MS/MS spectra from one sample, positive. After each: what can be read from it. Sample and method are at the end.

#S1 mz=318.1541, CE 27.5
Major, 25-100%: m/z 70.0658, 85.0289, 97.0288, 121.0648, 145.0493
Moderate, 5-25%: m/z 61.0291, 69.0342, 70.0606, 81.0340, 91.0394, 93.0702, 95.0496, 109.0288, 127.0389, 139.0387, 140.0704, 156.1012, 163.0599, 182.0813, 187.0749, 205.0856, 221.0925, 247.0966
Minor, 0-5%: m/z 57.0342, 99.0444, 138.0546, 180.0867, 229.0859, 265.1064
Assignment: The ion is C14H24NO7+. Likely class: Organooxygen compounds. Estimated probability 1.00.
Peak assignments: 265.1064: C14H17O5+; 247.0966: C14H15O4+; 229.0859: C14H13O3+; 205.0856: C12H13O3+; 187.0749: C12H11O2+; 182.0813: C9H12NO3+; 180.0867: C6H14NO5+; 163.0599: C6H11O5+; 156.1012: C8H14NO2+; 145.0493: C6H9O4+; 139.0387: C7H7O3+; 127.0389: C6H7O3+; 121.0648: C8H9O+; 109.0288: C6H5O2+; 99.0444: C5H7O2+; 97.0288: C5H5O2+; 95.0496: C6H7O+; 93.0702: C7H9+; 91.0394: C3H7O3+; 85.0289: C4H5O2+; 81.0340: C5H5O+; 69.0342: C4H5O+; 61.0291: C2H5O2+; 57.0342: C3H5O+

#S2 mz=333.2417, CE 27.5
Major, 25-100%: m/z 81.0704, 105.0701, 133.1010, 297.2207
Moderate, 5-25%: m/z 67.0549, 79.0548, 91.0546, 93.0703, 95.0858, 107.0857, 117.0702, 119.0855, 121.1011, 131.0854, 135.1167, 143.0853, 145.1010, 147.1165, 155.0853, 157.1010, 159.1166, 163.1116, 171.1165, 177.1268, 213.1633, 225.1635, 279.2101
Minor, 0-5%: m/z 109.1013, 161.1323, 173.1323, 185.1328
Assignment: C21H33O3+; most likely C21H32O3 as [M+H]+. No structure assigned. Likely class: Steroids and steroid derivatives. Estimated probability 0.83.
Chance of each structure for C21H32O3 [M+H]+: Alfaxalone, CC(=O)C1CCC2C3CCC4CC(O)CCC4(C)C3C(=O)CC12C 30%; CC(=O)C1=CCC2C3CCC4CC(O)C(O)CC4(C)C3CCC12C 13%; 21-Hydroxypregnenolone, CC12CCC(O)CC1=CCC1C2CCC2(C)C(C(=O)CO)CCC12 12%; CC(=O)C1CCC2C3CC(O)=C4CC(O)CCC4(C)C3CCC12C 8%; other 37%
Peak assignments: 297.2207: C21H29O+; 279.2101: C21H27+; 213.1633: C16H21+; 185.1328: C14H17+; 177.1268: C12H17O+; 173.1323: C13H17+; 171.1165: C13H15+; 163.1116: C11H15O+; 161.1323: C12H17+; 159.1166: C12H15+; 157.1010: C12H13+; 155.0853: C12H11+; 147.1165: C11H15+; 145.1010: C11H13+; 143.0853: C11H11+; 135.1167: C10H15+; 133.1010: C10H13+; 131.0854: C10H11+; 121.1011: C9H13+; 119.0855: C9H11+; 117.0702: C9H9+; 109.1013: C8H13+; 107.0857: C8H11+; 105.0701: C8H9+; 95.0858: C7H11+; 93.0703: C7H9+; 91.0546: C7H7+; 81.0704: C6H9+; 79.0548: C6H7+; 67.0549: C5H7+

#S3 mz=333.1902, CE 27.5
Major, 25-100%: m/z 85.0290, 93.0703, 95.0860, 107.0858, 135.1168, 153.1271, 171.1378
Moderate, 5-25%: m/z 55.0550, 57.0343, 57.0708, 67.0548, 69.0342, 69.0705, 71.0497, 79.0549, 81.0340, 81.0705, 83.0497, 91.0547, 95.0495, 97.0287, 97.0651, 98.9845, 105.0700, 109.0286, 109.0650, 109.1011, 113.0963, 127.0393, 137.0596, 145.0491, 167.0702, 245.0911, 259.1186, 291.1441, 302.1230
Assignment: C16H29O7+; most likely C16H28O7 as [M+H]+. No structure assigned. Estimated probability 0.95.
Peak assignments: 291.1441: C13H23O7+; 259.1186: C12H19O6+; 171.1378: C10H19O2+; 167.0702: C9H11O3+; 153.1271: C10H17O+; 145.0491: C6H9O4+; 137.0596: C8H9O2+; 135.1168: C10H15+; 127.0393: C6H7O3+; 113.0963: C7H13O+; 109.1011: C8H13+; 109.0650: C7H9O+; 109.0286: C6H5O2+; 107.0858: C8H11+; 105.0700: C8H9+; 97.0651: C6H9O+; 97.0287: C5H5O2+; 95.0860: C7H11+; 95.0495: C6H7O+; 93.0703: C7H9+; 91.0547: C7H7+; 85.0290: C4H5O2+; 83.0497: C5H7O+; 81.0705: C6H9+; 81.0340: C5H5O+; 79.0549: C6H7+; 71.0497: C4H7O+; 69.0705: C5H9+; 69.0342: C4H5O+; 67.0548: C5H7+; 57.0708: C4H9+; 57.0343: C3H5O+; 55.0550: C4H7+

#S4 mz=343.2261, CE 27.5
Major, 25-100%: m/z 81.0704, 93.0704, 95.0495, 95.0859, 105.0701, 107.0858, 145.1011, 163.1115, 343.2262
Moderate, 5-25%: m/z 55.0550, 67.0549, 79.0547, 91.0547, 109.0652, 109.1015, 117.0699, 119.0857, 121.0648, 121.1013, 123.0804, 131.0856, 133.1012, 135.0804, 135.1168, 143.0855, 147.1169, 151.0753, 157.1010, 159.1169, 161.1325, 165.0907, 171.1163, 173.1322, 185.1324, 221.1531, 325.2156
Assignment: The ion is C22H31O3+. Estimated probability 1.00.
Peak assignments: 343.2262: C22H31O3+ precursor; 325.2156: C22H29O2+; 221.1531: C14H21O2+; 185.1324: C14H17+; 173.1322: C13H17+; 171.1163: C13H15+; 165.0907: C10H13O2+; 163.1115: C11H15O+; 161.1325: C12H17+; 159.1169: C12H15+; 157.1010: C12H13+; 151.0753: C9H11O2+; 147.1169: C11H15+; 145.1011: C11H13+; 143.0855: C11H11+; 135.1168: C10H15+; 135.0804: C9H11O+; 133.1012: C10H13+; 131.0856: C10H11+; 123.0804: C8H11O+; 121.1013: C9H13+; 121.0648: C8H9O+; 119.0857: C9H11+; 117.0699: C9H9+; 109.1015: C8H13+; 109.0652: C7H9O+; 107.0858: C8H11+; 105.0701: C8H9+; 95.0859: C7H11+; 95.0495: C6H7O+; 93.0704: C7H9+; 91.0547: C7H7+; 81.0704: C6H9+; 79.0547: C6H7+; 67.0549: C5H7+; 55.0550: C4H7+

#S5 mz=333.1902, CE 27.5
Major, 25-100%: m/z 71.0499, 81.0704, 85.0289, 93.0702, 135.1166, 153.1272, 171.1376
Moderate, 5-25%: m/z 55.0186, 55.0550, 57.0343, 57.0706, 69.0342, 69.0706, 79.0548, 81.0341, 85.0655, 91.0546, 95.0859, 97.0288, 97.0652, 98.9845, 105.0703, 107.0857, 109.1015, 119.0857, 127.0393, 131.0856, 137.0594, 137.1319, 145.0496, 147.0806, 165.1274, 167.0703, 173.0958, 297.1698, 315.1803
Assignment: C16H29O7+; most likely C16H28O7 as [M+H]+. No structure assigned. Estimated probability 0.84.
Peak assignments: 315.1803: C16H27O6+; 297.1698: C16H25O5+; 173.0958: C12H13O+; 171.1376: C10H19O2+; 167.0703: C9H11O3+; 165.1274: C11H17O+; 153.1272: C10H17O+; 147.0806: C10H11O+; 145.0496: C6H9O4+; 137.1319: C10H17+; 137.0594: C8H9O2+; 135.1166: C10H15+; 131.0856: C10H11+; 127.0393: C6H7O3+; 119.0857: C9H11+; 109.1015: C8H13+; 107.0857: C8H11+; 105.0703: C8H9+; 97.0652: C6H9O+; 97.0288: C5H5O2+; 95.0859: C7H11+; 93.0702: C7H9+; 91.0546: C7H7+; 85.0655: C5H9O+; 85.0289: C4H5O2+; 81.0704: C6H9+; 81.0341: C5H5O+; 79.0548: C6H7+; 71.0499: C4H7O+; 69.0706: C5H9+; 69.0342: C4H5O+; 57.0706: C4H9+; 57.0343: C3H5O+; 55.0550: C4H7+; 55.0186: C3H3O+

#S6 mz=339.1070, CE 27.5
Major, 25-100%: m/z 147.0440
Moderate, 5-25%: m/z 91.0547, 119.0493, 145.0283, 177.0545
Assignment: The ion is C16H19O8+. Estimated probability 1.00.
Peak assignments: 177.0545: C10H9O3+; 147.0440: C9H7O2+; 145.0283: C9H5O2+; 119.0493: C8H7O+; 91.0547: C7H7+

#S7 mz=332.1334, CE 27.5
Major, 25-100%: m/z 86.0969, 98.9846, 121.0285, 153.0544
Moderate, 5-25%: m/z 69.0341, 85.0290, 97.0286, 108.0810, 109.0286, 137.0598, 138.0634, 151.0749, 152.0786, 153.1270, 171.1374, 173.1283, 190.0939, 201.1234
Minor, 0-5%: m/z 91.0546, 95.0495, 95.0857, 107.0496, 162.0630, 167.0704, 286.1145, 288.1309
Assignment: The ion is C14H22NO8+. Estimated probability 0.98.
Peak assignments: 171.1374: C10H19O2+; 167.0704: C9H11O3+; 153.1270: C10H17O+; 153.0544: C8H9O3+; 151.0749: C9H11O2+; 137.0598: C8H9O2+; 121.0285: C7H5O2+; 109.0286: C6H5O2+; 107.0496: C7H7O+; 97.0286: C5H5O2+; 95.0857: C7H11+; 95.0495: C6H7O+; 91.0546: C7H7+; 85.0290: C4H5O2+; 69.0341: C4H5O+

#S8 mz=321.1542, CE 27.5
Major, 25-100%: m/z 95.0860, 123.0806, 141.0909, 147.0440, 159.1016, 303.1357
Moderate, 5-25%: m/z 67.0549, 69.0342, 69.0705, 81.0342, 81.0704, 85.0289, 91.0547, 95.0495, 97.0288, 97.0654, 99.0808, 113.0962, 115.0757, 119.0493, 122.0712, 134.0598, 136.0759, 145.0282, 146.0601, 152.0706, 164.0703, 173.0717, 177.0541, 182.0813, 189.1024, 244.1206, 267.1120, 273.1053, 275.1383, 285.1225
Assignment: The ion is C14H25O8+. Estimated probability 1.00.
Peak assignments: 159.1016: C8H15O3+; 147.0440: C9H7O2+; 145.0282: C9H5O2+; 141.0909: C8H13O2+; 123.0806: C8H11O+; 119.0493: C8H7O+; 115.0757: C6H11O2+; 113.0962: C7H13O+; 99.0808: C6H11O+; 97.0654: C6H9O+; 97.0288: C5H5O2+; 95.0860: C7H11+; 95.0495: C6H7O+; 91.0547: C7H7+; 85.0289: C4H5O2+; 81.0704: C6H9+; 81.0342: C5H5O+; 69.0705: C5H9+; 69.0342: C4H5O+; 67.0549: C5H7+

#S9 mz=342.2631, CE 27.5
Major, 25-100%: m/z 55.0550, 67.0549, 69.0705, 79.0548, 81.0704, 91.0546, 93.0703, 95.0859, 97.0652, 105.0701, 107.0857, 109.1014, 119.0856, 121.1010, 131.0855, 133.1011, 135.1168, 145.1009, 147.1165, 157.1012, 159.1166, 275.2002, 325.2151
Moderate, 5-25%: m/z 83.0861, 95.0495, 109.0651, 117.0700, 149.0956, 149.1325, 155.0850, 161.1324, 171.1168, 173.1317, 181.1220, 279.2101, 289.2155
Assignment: C19H36NO4+; most likely C19H32O4 as [M+NH4]+. No structure assigned. Estimated probability 0.97.
Peak assignments: 289.2155: C19H29O2+; 275.2002: C18H27O2+; 181.1220: C11H17O2+; 173.1317: C13H17+; 171.1168: C13H15+; 161.1324: C12H17+; 159.1166: C12H15+; 157.1012: C12H13+; 155.0850: C12H11+; 149.1325: C11H17+; 149.0956: C10H13O+; 147.1165: C11H15+; 145.1009: C11H13+; 135.1168: C10H15+; 133.1011: C10H13+; 131.0855: C10H11+; 121.1010: C9H13+; 119.0856: C9H11+; 117.0700: C9H9+; 109.1014: C8H13+; 109.0651: C7H9O+; 107.0857: C8H11+; 105.0701: C8H9+; 97.0652: C6H9O+; 95.0859: C7H11+; 95.0495: C6H7O+; 93.0703: C7H9+; 91.0546: C7H7+; 83.0861: C6H11+; 81.0704: C6H9+; 79.0548: C6H7+; 69.0705: C5H9+; 67.0549: C5H7+; 55.0550: C4H7+

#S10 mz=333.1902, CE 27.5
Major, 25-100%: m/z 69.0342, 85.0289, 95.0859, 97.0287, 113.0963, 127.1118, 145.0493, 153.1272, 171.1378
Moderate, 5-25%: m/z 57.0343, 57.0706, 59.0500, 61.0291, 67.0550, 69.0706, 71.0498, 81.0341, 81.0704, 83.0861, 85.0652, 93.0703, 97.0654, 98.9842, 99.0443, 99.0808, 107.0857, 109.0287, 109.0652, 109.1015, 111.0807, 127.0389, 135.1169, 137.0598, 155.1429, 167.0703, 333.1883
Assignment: The ion is C16H29O7+. Estimated probability 1.00.
Peak assignments: 333.1883: C16H29O7+ precursor; 171.1378: C10H19O2+; 167.0703: C9H11O3+; 155.1429: C10H19O+; 153.1272: C10H17O+; 145.0493: C6H9O4+; 137.0598: C8H9O2+; 135.1169: C10H15+; 127.1118: C8H15O+; 127.0389: C6H7O3+; 113.0963: C7H13O+; 111.0807: C7H11O+; 109.1015: C8H13+; 109.0652: C7H9O+; 109.0287: C6H5O2+; 107.0857: C8H11+; 99.0808: C6H11O+; 99.0443: C5H7O2+; 97.0654: C6H9O+; 97.0287: C5H5O2+; 95.0859: C7H11+; 93.0703: C7H9+; 85.0652: C5H9O+; 85.0289: C4H5O2+; 83.0861: C6H11+; 81.0704: C6H9+; 81.0341: C5H5O+; 71.0498: C4H7O+; 69.0706: C5H9+; 69.0342: C4H5O+; 67.0550: C5H7+; 61.0291: C2H5O2+; 59.0500: C3H7O+; 57.0706: C4H9+; 57.0343: C3H5O+

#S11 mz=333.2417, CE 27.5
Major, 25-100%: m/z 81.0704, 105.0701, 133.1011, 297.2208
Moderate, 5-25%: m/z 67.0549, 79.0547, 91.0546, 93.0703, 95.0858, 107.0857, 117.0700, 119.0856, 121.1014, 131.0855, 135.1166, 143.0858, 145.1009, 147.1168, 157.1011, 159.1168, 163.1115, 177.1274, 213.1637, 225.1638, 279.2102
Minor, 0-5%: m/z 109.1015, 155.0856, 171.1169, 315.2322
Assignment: C21H33O3+; most likely C21H32O3 as [M+H]+. No structure assigned. Likely class: Steroids and steroid derivatives. Estimated probability 0.84.
Chance of each structure for C21H32O3 [M+H]+: Alfaxalone, CC(=O)C1CCC2C3CCC4CC(O)CCC4(C)C3C(=O)CC12C 30%; CC(=O)C1=CCC2C3CCC4CC(O)C(O)CC4(C)C3CCC12C 13%; 21-Hydroxypregnenolone, CC12CCC(O)CC1=CCC1C2CCC2(C)C(C(=O)CO)CCC12 12%; CC(=O)C1CCC2C3CC(O)=C4CC(O)CCC4(C)C3CCC12C 8%; other 37%
Peak assignments: 315.2322: C21H31O2+; 297.2208: C21H29O+; 279.2102: C21H27+; 213.1637: C16H21+; 177.1274: C12H17O+; 171.1169: C13H15+; 163.1115: C11H15O+; 159.1168: C12H15+; 157.1011: C12H13+; 155.0856: C12H11+; 147.1168: C11H15+; 145.1009: C11H13+; 143.0858: C11H11+; 135.1166: C10H15+; 133.1011: C10H13+; 131.0855: C10H11+; 121.1014: C9H13+; 119.0856: C9H11+; 117.0700: C9H9+; 109.1015: C8H13+; 107.0857: C8H11+; 105.0701: C8H9+; 95.0858: C7H11+; 93.0703: C7H9+; 91.0546: C7H7+; 81.0704: C6H9+; 79.0547: C6H7+; 67.0549: C5H7+

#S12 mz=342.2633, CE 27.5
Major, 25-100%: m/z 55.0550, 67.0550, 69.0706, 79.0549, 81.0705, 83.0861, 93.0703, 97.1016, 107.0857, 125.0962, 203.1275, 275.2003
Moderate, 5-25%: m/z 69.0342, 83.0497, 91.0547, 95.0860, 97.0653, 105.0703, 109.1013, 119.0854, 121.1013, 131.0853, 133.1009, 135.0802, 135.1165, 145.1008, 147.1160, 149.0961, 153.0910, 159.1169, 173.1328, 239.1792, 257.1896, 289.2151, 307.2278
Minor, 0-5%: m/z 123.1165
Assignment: C19H36NO4+; most likely C19H32O4 as [M+NH4]+. No structure assigned. Estimated probability 0.95.
Peak assignments: 307.2278: C19H31O3+; 275.2003: C18H27O2+; 257.1896: C18H25O+; 239.1792: C18H23+; 203.1275: C10H19O4+; 173.1328: C13H17+; 159.1169: C12H15+; 153.0910: C9H13O2+; 149.0961: C10H13O+; 147.1160: C11H15+; 145.1008: C11H13+; 135.1165: C10H15+; 135.0802: C9H11O+; 133.1009: C10H13+; 131.0853: C10H11+; 125.0962: C8H13O+; 123.1165: C9H15+; 121.1013: C9H13+; 119.0854: C9H11+; 109.1013: C8H13+; 107.0857: C8H11+; 105.0703: C8H9+; 97.1016: C7H13+; 97.0653: C6H9O+; 95.0860: C7H11+; 93.0703: C7H9+; 91.0547: C7H7+; 83.0861: C6H11+; 83.0497: C5H7O+; 81.0705: C6H9+; 79.0549: C6H7+; 69.0706: C5H9+; 69.0342: C4H5O+; 67.0550: C5H7+; 55.0550: C4H7+
